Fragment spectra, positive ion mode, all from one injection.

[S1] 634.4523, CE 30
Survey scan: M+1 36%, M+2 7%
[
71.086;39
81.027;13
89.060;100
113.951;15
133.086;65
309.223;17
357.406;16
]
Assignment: [M+NH4]+ of C33H60O10: Nonoxynol-9, CCCCCCCCCc1ccc(OCCOCCOCCOCCOCCOCCOCCOCCOCCO)cc1, or an isomer much like it. Class: Phenol ethers. Confidence 0.91. Observed at 450 s.
Peak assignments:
  m/z 71.086 C5H11+
  m/z 89.060 C4H9O2+
  m/z 133.086 C6H13O3+
Structure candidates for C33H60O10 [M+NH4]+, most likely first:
  0.37 Nonoxynol-9, CCCCCCCCCc1ccc(OCCOCCOCCOCCOCCOCCOCCOCCOCCO)cc1
  0.04 CCCCCCCCCC(COCCOCCOCCOCCOCCOCCO)OCCOCC(O)c1ccccc1
  0.59 something else

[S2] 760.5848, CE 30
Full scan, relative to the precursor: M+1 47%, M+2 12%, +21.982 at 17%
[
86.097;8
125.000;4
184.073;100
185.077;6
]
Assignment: [M+H]+ of PC 34:1, C42H82NO8P (rule-based lipid annotation). Observed at 601 s.
Peak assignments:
  m/z 86.097 C5H12N+
  m/z 184.073 C5H15NO4P+

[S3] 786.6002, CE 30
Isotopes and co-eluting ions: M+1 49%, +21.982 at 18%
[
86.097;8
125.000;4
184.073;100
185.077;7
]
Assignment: [M+H]+ of PC 36:2, C44H84NO8P (rule-based lipid annotation). Observed at 606 s.
Peak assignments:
  m/z 86.097 C5H12N+
  m/z 184.073 C5H15NO4P+

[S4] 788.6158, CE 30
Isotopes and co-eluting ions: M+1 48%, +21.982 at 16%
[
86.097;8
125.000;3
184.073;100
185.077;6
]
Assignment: Lipid: PC 36:1 (C44H86NO8P, [M+H]+). Observed at 618 s.
Peak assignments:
  m/z 86.097 C5H12N+
  m/z 184.073 C5H15NO4P+

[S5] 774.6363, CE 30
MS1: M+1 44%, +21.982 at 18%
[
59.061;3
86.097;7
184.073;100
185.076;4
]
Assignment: Lipid: PC O-36:1 (C44H88NO7P, [M+H]+). Observed at 641 s.
Peak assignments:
  m/z 86.097 C5H12N+
  m/z 184.073 C5H15NO4P+

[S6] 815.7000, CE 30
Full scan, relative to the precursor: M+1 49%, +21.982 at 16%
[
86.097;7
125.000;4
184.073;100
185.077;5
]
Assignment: Fragments are those of a sphingomyelin. Mass fits SM 42:1;O2, C47H95N2O6P, as [M+H]+. Observed at 660 s.
Peak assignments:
  m/z 86.097 C5H12N+
  m/z 125.000 C2H6O4P+
  m/z 184.073 C5H15NO4P+

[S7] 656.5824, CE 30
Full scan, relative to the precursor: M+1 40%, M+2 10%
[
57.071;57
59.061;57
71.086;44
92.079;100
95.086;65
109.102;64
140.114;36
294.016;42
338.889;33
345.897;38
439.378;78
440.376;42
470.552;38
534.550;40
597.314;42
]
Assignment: [M+NH4]+ of TG 36:0, C39H74O6 (rule-based lipid annotation). Observed at 685 s.
Peak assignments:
  m/z 57.071 C4H9+
  m/z 71.086 C5H11+
  m/z 95.086 C7H11+
  m/z 109.102 C8H13+

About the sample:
Source: Homo sapiens
Mass spectrometer: Thermo Q Exactive Orbitrap
Strain: K562
Genotype: IFITM3 overexpression
Material: cultured cells
This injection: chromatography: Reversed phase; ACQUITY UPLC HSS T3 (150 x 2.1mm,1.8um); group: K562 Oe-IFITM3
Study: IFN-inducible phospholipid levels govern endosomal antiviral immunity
